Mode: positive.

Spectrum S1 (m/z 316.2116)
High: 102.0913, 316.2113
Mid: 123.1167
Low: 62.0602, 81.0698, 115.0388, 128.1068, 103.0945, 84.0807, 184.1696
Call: Likely formula C16H29NO5 ([M+H]+, ion C16H30NO5+). Likely class: Fatty Acyls. (p = 0.92). tR 2.2 min.
Peak formulas, by exact mass: 62.0602 C2H8NO+ | 81.0698 C6H9+ | 102.0913 C5H12NO+ | 123.1167 C9H15+ loss of C7H15NO5 | 316.2113 C16H30NO5+ (precursor)
Possible structures for C16H29NO5 [M+H]+ (probability): 11% COC(=O)CCC(=O)OCCN1C(C)(C)CC(O)CC1(C)C | 3% CC1(C)CC(OC(=O)CCCC(=O)O)CC(C)(C)N1CCO (in silico) | 3% COC(=O)CCC(=O)OC1CC(C)(C)N(CCO)C(C)(C)C1 (in silico) | 83% something else

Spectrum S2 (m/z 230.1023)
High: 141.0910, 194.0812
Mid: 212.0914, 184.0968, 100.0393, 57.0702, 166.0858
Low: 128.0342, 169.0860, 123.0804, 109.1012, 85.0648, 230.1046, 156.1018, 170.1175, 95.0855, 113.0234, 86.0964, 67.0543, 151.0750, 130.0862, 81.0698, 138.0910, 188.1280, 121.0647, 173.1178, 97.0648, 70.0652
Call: Ion formula C10H16NO5+; adduct and structure open. May be an in-source fragment. (p = 0.99). tR 2.1 min.
Peak formulas, by exact mass: 57.0702 C4H9+ loss of C6H7NO5 | 67.0543 C5H7+ loss of C5H9NO5 | 85.0648 C5H9O+ loss of C5H7NO4 | 86.0964 C5H12N+ loss of C5H4O5 | 95.0855 C7H11+ loss of C3H5NO5 | 100.0393 C4H6NO2+ loss of C6H10O3 | 109.1012 C8H13+ loss of C2H3NO5 | 113.0234 C5H5O3+ loss of C5H11NO2 | 123.0804 C8H11O+ loss of C2H5NO4 | 128.0342 C5H6NO3+ loss of C5H10O2 | 130.0862 C6H12NO2+ loss of C4H4O3 | 141.0910 C8H13O2+ loss of C2H3NO3 | 151.0750 C9H11O2+ loss of CH5NO3 | 156.1018 C8H14NO2+ loss of C2H2O3 | 166.0858 C9H12NO2+ loss of CH2O2 + H2O | 169.0860 C9H13O3+ loss of CH3NO2 | 184.0968 C9H14NO3+ loss of CH2O2 | 194.0812 C10H12NO3+ loss of 2 H2O | 212.0914 C10H14NO4+ loss of H2O | 230.1046 C10H16NO5+ (precursor)

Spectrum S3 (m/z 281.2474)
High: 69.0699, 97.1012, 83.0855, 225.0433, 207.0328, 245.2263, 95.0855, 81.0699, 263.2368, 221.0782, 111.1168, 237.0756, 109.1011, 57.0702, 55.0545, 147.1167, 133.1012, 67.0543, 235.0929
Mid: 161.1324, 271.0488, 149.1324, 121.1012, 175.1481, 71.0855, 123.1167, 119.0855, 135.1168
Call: Ion formula C18H33O2+; adduct and structure open. (p = 1.00). tR 2.2 min.
Peak formulas, by exact mass: 55.0545 C4H7+ | 57.0702 C4H9+ | 67.0543 C5H7+ | 69.0699 C5H9+ | 71.0855 C5H11+ | 81.0699 C6H9+ | 83.0855 C6H11+ loss of C12H22O2 | 95.0855 C7H11+ loss of C11H22O2 | 97.1012 C7H13+ loss of C11H20O2 | 109.1011 C8H13+ loss of C10H20O2 | 111.1168 C8H15+ loss of C10H18O2 | 119.0855 C9H11+ loss of C9H22O2 | 121.1012 C9H13+ loss of C9H20O2 | 123.1167 C9H15+ loss of C9H18O2 | 133.1012 C10H13+ loss of C8H20O2 | 135.1168 C10H15+ loss of C8H18O2 | 147.1167 C11H15+ loss of C7H18O2 | 149.1324 C11H17+ loss of C7H16O2 | 245.2263 C18H29+ loss of 2 H2O | 263.2368 C18H31O+ loss of H2O

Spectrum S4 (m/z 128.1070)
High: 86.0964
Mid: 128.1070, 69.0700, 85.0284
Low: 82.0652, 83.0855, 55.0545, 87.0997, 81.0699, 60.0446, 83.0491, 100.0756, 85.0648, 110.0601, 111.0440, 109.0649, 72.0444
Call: Ion formula C7H14NO+; adduct and structure open. (p = 1.00). tR 2.2 min.
Peak formulas, by exact mass: 55.0545 C4H7+ loss of C3H7NO | 69.0700 C5H9+ loss of C2H5NO | 81.0699 C6H9+ loss of CH5NO | 82.0652 C5H8N+ loss of C2H6O | 83.0855 C6H11+ loss of CH3NO | 86.0964 C5H12N+ loss of C2H2O | 128.1070 C7H14NO+ (precursor)
Possible structures (probability): 24% 3-Amino-5-methylhexanoic acid, CC(C)CC(N)CC(=O)O as [M+H-H2O]+ | 5% 4-butylazetidin-2-one, CCCCC1CC(=O)N1 as [M+H]+ | 4% 3-Amino-4-methylhexanoic acid, CCC(C)C(N)CC(=O)O as [M+H-H2O]+ | 3% 4-(2-methylpropyl)azetidin-2-one, CC(C)CC1CC(=O)N1 as [M+H]+ | 64% something else

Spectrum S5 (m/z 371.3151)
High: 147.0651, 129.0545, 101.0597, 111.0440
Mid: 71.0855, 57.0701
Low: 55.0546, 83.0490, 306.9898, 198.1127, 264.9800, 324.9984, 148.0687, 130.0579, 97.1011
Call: C22H42O4, seen as [M+H]+. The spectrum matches Di(2-ethylhexyl) adipate, CCCCC(CC)COC(=O)CCCCC(=O)OCC(CC)CCCC (MSI level 2). tR 2.3 min.
Peak formulas, by exact mass: 55.0546 C4H7+ | 57.0701 C4H9+ (piece *CCCC) | 71.0855 C5H11+ | 83.0490 C5H7O+ | 101.0597 C5H9O2+ | 111.0440 C6H7O2+ | 129.0545 C6H9O3+ | 147.0651 C6H11O4+

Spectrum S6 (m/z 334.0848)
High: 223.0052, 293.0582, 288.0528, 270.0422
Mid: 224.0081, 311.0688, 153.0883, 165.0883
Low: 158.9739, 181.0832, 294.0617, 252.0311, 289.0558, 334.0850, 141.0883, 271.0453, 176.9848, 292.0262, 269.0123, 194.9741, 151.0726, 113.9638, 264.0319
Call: No annotation. tR 2.2 min.

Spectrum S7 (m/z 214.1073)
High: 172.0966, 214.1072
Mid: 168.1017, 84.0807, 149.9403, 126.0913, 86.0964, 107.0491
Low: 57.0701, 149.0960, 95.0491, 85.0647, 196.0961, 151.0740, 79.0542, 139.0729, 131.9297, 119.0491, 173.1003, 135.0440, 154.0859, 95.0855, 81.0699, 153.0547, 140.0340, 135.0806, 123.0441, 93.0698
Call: Ion formula C10H16NO4+; adduct and structure open. (p = 1.00). tR 2.1 min.
Peak formulas, by exact mass: 57.0701 C4H9+ loss of C6H7NO4 | 79.0542 C6H7+ loss of C4H9NO4 | 84.0807 C5H10N+ loss of C5H6O4 | 85.0647 C5H9O+ loss of C5H7NO3 | 86.0964 C5H12N+ loss of C5H4O4 | 95.0491 C6H7O+ loss of C4H9NO3 | 107.0491 C7H7O+ loss of C3H9NO3 | 119.0491 C8H7O+ loss of C2H9NO3 | 126.0913 C7H12NO+ loss of C3H4O3 | 168.1017 C9H14NO2+ loss of CH2O2 | 172.0966 C8H14NO3+ loss of C2H2O | 196.0961 C10H14NO3+ loss of H2O | 214.1072 C10H16NO4+ (precursor)

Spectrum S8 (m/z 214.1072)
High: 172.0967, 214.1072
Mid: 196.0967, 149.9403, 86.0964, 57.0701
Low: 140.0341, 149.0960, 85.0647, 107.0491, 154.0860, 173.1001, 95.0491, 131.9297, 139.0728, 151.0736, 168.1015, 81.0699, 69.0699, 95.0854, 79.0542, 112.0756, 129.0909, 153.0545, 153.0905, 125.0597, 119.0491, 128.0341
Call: Likely formula C10H15NO4 ([M+H]+, ion C10H16NO4+). (p = 0.77). tR 2.3 min.
Peak formulas, by exact mass: 57.0701 C4H9+ loss of C6H7NO4 | 85.0647 C5H9O+ loss of C5H7NO3 | 86.0964 C5H12N+ loss of C5H4O4 | 95.0491 C6H7O+ loss of C4H9NO3 | 107.0491 C7H7O+ loss of C3H9NO3 | 140.0341 C6H6NO3+ loss of C4H10O | 154.0860 C8H12NO2+ loss of C2H4O2 | 168.1015 C9H14NO2+ loss of CH2O2 | 172.0967 C8H14NO3+ loss of C2H2O | 196.0967 C10H14NO3+ loss of H2O | 214.1072 C10H16NO4+ (precursor)

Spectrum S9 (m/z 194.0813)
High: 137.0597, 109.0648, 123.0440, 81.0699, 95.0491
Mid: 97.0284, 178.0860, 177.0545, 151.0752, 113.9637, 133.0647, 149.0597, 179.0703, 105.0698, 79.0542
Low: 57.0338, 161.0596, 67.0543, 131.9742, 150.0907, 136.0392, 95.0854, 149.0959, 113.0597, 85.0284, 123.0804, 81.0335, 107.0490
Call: Ion formula C10H12NO3+; adduct and structure open. (p = 0.96). tR 2.2 min.
Peak formulas, by exact mass: 57.0338 C3H5O+ loss of C7H7NO2 | 67.0543 C5H7+ loss of C5H5NO3 | 79.0542 C6H7+ loss of C4H5NO3 | 81.0335 C5H5O+ loss of C5H7NO2 | 81.0699 C6H9+ loss of C4H3NO3 | 85.0284 C4H5O2+ loss of C6H7NO | 95.0491 C6H7O+ loss of C4H5NO2 | 95.0854 C7H11+ loss of C3HNO3 | 97.0284 C5H5O2+ loss of C5H7NO | 105.0698 C8H9+ loss of C2H3NO3 | 107.0490 C7H7O+ loss of C3H5NO2 | 109.0648 C7H9O+ loss of C3H3NO2 | 113.0597 C6H9O2+ loss of C4H3NO | 123.0440 C7H7O2+ loss of C3H5NO | 123.0804 C8H11O+ loss of C2HNO2 | 133.0647 C9H9O+ loss of CH3NO2 | 136.0392 C7H6NO2+ loss of C3H6O | 137.0597 C8H9O2+ loss of C2H3NO | 149.0597 C9H9O2+ loss of CH3NO | 150.0907 C9H12NO+ loss of CO2 | 151.0752 C9H11O2+ loss of HNCO | 177.0545 C10H9O3+ loss of NH3

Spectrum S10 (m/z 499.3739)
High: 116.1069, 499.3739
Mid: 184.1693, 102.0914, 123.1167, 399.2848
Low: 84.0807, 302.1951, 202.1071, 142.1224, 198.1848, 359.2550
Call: Likely formula C27H50N2O6 ([M+H]+, ion C27H51N2O6+). (p = 0.95). tR 2.3 min.
Peak formulas, by exact mass: 84.0807 C5H10N+ | 102.0914 C5H12NO+ | 116.1069 C6H14NO+ | 123.1167 C9H15+ | 142.1224 C8H16NO+ | 184.1693 C11H22NO+ | 198.1848 C12H24NO+ | 202.1071 C9H16NO4+ | 302.1951 C15H28NO5+ loss of C12H23NO | 399.2848 C21H39N2O5+ loss of C6H12O | 499.3739 C27H51N2O6+ (precursor)

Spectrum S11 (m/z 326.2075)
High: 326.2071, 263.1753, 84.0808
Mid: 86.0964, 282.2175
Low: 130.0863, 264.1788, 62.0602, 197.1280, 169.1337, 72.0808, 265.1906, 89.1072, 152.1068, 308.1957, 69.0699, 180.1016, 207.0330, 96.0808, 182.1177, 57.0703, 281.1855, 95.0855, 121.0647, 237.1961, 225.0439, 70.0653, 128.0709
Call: Ion formula C16H28N3O4+; adduct and structure open. Likely class: Carboxylic acids and derivatives. (p = 0.99). tR 2.1 min.
Peak formulas, by exact mass: 62.0602 C2H8NO+ | 72.0808 C4H10N+ | 84.0808 C5H10N+ | 86.0964 C5H12N+ | 89.1072 C4H13N2+ | 130.0863 C6H12NO2+ loss of C10H16N2O2 | 152.1068 C9H14NO+ loss of C7H14N2O3 | 169.1337 C9H17N2O+ loss of C7H11NO3 | 197.1280 C10H17N2O2+ loss of C6H11NO2 | 263.1753 C15H23N2O2+ loss of CH5NO2 | 265.1906 C15H25N2O2+ loss of CH3NO2 | 282.2175 C15H28N3O2+ loss of CO2 | 308.1957 C16H26N3O3+ loss of H2O | 326.2071 C16H28N3O4+ (precursor)

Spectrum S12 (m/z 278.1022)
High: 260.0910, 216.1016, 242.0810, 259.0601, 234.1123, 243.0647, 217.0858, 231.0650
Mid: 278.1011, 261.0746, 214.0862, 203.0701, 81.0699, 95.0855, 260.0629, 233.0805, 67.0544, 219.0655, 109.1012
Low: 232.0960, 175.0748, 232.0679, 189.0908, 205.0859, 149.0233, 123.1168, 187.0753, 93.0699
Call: Ion formula C14H16NO5+; adduct and structure open. (p = 0.99). tR 2.3 min.
Peak formulas, by exact mass: 67.0544 C5H7+ | 81.0699 C6H9+ loss of C8H7NO5 | 93.0699 C7H9+ loss of C7H7NO5 | 95.0855 C7H11+ loss of C7H5NO5 | 109.1012 C8H13+ loss of C6H3NO5 | 149.0233 C8H5O3+ loss of C6H11NO2 | 175.0748 C11H11O2+ loss of C3H5NO3 | 187.0753 C12H11O2+ loss of C2H5NO3 | 189.0908 C12H13O2+ loss of C2H3NO3 | 203.0701 C12H11O3+ loss of C2H5NO2 | 205.0859 C12H13O3+ loss of C2H3NO2 | 214.0862 C13H12NO2+ loss of CH2O2 + H2O | 216.1016 C13H14NO2+ loss of CH2O3 | 217.0858 C13H13O3+ loss of CH3NO2 | 219.0655 C12H11O4+ loss of C2H5NO | 231.0650 C13H11O4+ loss of CH5NO | 232.0960 C13H14NO3+ loss of CH2O2 | 233.0805 C13H13O4+ loss of CH3NO | 234.1123 C13H16NO3+ loss of CO2 | 242.0810 C14H12NO3+ loss of 2 H2O | 243.0647 C14H11O4+ loss of H2O + NH3 | 260.0910 C14H14NO4+ loss of H2O | 261.0746 C14H13O5+ loss of NH3 | 278.1011 C14H16NO5+ (precursor)

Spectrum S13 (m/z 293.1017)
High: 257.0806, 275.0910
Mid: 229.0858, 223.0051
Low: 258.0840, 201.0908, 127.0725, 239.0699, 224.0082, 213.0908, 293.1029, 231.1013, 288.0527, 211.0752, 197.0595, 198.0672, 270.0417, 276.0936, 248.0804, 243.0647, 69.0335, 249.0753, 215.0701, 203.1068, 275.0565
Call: Formula C15H16O6, ion [M+H]+. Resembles Altenuene (COc1cc(O)c2c(c1)C1=CC(O)C(O)CC1(C)OC2=O) but not peak for peak; possibly an isomer. tR 2.3 min.
Peak formulas, by exact mass: 69.0335 C4H5O+ | 197.0595 C13H9O2+ loss of C2H8O4 | 201.0908 C13H13O2+ loss of C2H4O4 | 203.1068 C13H15O2+ loss of C2H2O4 | 211.0752 C14H11O2+ loss of CH6O4 | 213.0908 C14H13O2+ loss of CH4O4 | 215.0701 C13H11O3+ loss of C2H6O3 | 229.0858 C14H13O3+ loss of CH2O2 + H2O | 231.1013 C14H15O3+ loss of CH2O3 | 239.0699 C15H11O3+ loss of 3 H2O | 257.0806 C15H13O4+ loss of 2 H2O | 275.0910 C15H15O5+ loss of H2O | 293.1029 C15H17O6+ (precursor)

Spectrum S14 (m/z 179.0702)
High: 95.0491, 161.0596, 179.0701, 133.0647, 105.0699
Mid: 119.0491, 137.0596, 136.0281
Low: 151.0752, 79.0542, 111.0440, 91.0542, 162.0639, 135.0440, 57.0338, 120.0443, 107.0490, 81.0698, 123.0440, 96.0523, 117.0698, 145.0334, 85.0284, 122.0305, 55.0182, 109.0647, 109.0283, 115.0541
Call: Ion formula C10H11O3+; adduct and structure open. (p = 1.00). tR 2.3 min.
Peak formulas, by exact mass: 55.0182 C3H3O+ loss of C7H8O2 | 57.0338 C3H5O+ loss of C7H6O2 | 79.0542 C6H7+ loss of C4H4O3 | 81.0698 C6H9+ loss of C4H2O3 | 85.0284 C4H5O2+ loss of C6H6O | 91.0542 C7H7+ loss of C3H4O3 | 95.0491 C6H7O+ loss of C4H4O2 | 105.0699 C8H9+ loss of C2H2O3 | 107.0490 C7H7O+ loss of C3H4O2 | 111.0440 C6H7O2+ loss of C4H4O | 117.0698 C9H9+ loss of CH2O3 | 119.0491 C8H7O+ loss of C2H4O2 | 123.0440 C7H7O2+ loss of C3H4O | 133.0647 C9H9O+ loss of CH2O2 | 135.0440 C8H7O2+ loss of C2H4O | 137.0596 C8H9O2+ loss of C2H2O | 151.0752 C9H11O2+ loss of CO | 161.0596 C10H9O2+ loss of H2O | 179.0701 C10H11O3+ (precursor)

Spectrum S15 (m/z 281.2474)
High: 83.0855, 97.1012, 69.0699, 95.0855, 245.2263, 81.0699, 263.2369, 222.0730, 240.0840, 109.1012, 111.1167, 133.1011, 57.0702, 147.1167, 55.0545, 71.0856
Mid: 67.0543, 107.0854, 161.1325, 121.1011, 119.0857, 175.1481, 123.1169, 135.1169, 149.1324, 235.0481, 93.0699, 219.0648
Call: Ion formula C18H33O2+; adduct and structure open. (p = 1.00). tR 2.4 min.
Peak formulas, by exact mass: 55.0545 C4H7+ | 57.0702 C4H9+ | 67.0543 C5H7+ | 69.0699 C5H9+ | 71.0856 C5H11+ | 81.0699 C6H9+ | 83.0855 C6H11+ loss of C12H22O2 | 93.0699 C7H9+ loss of C11H24O2 | 95.0855 C7H11+ loss of C11H22O2 | 97.1012 C7H13+ loss of C11H20O2 | 107.0854 C8H11+ loss of C10H22O2 | 109.1012 C8H13+ loss of C10H20O2 | 111.1167 C8H15+ loss of C10H18O2 | 119.0857 C9H11+ loss of C9H22O2 | 121.1011 C9H13+ loss of C9H20O2 | 123.1169 C9H15+ loss of C9H18O2 | 133.1011 C10H13+ loss of C8H20O2 | 135.1169 C10H15+ loss of C8H18O2 | 147.1167 C11H15+ loss of C7H18O2 | 149.1324 C11H17+ loss of C7H16O2 | 245.2263 C18H29+ loss of 2 H2O | 263.2369 C18H31O+ loss of H2O

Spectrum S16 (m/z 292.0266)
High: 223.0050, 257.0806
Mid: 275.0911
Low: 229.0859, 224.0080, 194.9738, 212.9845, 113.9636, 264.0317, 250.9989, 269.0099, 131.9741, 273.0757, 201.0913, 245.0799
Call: Not annotated. tR 2.2 min.

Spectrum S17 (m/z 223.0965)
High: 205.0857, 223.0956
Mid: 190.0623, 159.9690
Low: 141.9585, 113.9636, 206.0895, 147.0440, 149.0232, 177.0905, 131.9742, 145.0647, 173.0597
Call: Likely formula C12H14O4 ([M+H]+, ion C12H15O4+). (p = 0.94). tR 2.3 min.
Peak formulas, by exact mass: 147.0440 C9H7O2+ loss of C3H8O2 | 149.0232 C8H5O3+ loss of C4H10O | 190.0623 C11H10O3+• | 205.0857 C12H13O3+ loss of H2O | 223.0956 C12H15O4+ (precursor)

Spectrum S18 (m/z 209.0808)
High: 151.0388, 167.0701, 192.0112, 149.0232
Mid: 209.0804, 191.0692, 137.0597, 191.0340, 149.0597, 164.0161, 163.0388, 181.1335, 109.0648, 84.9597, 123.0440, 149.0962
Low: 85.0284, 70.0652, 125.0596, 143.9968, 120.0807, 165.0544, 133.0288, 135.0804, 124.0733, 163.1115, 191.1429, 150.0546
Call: Likely formula C11H12O4 ([M+H]+, ion C11H13O4+). (p = 0.92). tR 2.3 min.
Peak formulas, by exact mass: 85.0284 C4H5O2+ loss of C7H8O2 | 109.0648 C7H9O+ loss of C4H4O3 | 123.0440 C7H7O2+ loss of C4H6O2 | 125.0596 C7H9O2+ loss of C4H4O2 | 133.0288 C8H5O2+ loss of C3H8O2 | 135.0804 C9H11O+ loss of C2H2O3 | 137.0597 C8H9O2+ loss of C3H4O2 | 149.0232 C8H5O3+ loss of C3H8O | 149.0597 C9H9O2+ loss of C2H4O2 | 151.0388 C8H7O3+ loss of C3H6O | 163.0388 C9H7O3+ loss of C2H6O | 165.0544 C9H9O3+ loss of C2H4O | 167.0701 C9H11O3+ loss of C2H2O | 191.0692 C11H11O3+ loss of H2O | 209.0804 C11H13O4+ (precursor)

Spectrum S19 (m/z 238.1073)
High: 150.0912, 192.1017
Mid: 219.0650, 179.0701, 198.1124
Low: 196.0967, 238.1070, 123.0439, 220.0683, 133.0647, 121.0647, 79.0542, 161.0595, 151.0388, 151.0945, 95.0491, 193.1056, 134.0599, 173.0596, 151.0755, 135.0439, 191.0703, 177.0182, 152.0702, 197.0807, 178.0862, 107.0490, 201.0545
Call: Likely formula C12H15NO4 ([M+H]+, ion C12H16NO4+). (p = 0.97). tR 2.1 min.
Peak formulas, by exact mass: 79.0542 C6H7+ loss of C6H9NO4 | 95.0491 C6H7O+ loss of C6H9NO3 | 121.0647 C8H9O+ loss of C4H7NO3 | 123.0439 C7H7O2+ loss of C5H9NO2 | 133.0647 C9H9O+ loss of C3H7NO3 | 150.0912 C9H12NO+ loss of C3H4O3 | 151.0388 C8H7O3+ loss of C4H9NO | 161.0595 C10H9O2+ loss of C2H7NO2 | 179.0701 C10H11O3+ loss of C2H5NO | 192.1017 C11H14NO2+ loss of CH2O2 | 196.0967 C10H14NO3+ loss of C2H2O | 238.1070 C12H16NO4+ (precursor)

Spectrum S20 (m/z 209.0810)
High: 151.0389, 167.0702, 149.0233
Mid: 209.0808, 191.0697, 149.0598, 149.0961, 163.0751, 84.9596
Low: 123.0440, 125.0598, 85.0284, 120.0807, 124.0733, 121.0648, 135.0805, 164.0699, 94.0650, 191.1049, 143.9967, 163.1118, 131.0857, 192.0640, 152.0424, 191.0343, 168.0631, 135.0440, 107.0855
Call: Ion formula C11H13O4+; adduct and structure open. (p = 1.00). tR 2.1 min.
Peak formulas, by exact mass: 85.0284 C4H5O2+ loss of C7H8O2 | 121.0648 C8H9O+ loss of C3H4O3 | 123.0440 C7H7O2+ loss of C4H6O2 | 125.0598 C7H9O2+ loss of C4H4O2 | 131.0857 C10H11+ loss of CH2O4 | 135.0440 C8H7O2+ loss of C3H6O2 | 135.0805 C9H11O+ loss of C2H2O3 | 149.0233 C8H5O3+ loss of C3H8O | 149.0598 C9H9O2+ loss of C2H4O2 | 151.0389 C8H7O3+ loss of C3H6O | 163.0751 C10H11O2+ loss of CH2O2 | 167.0702 C9H11O3+ loss of C2H2O | 191.0697 C11H11O3+ loss of H2O | 209.0808 C11H13O4+ (precursor)

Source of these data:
Organism: Alternaria
Mass spectrometer: Q Exactive
Sample: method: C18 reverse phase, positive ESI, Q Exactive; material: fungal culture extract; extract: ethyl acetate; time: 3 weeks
Data set: Chemical and Genetic Fungal Diversity
Keywords: LCMS, ALTERNARIA
Accession: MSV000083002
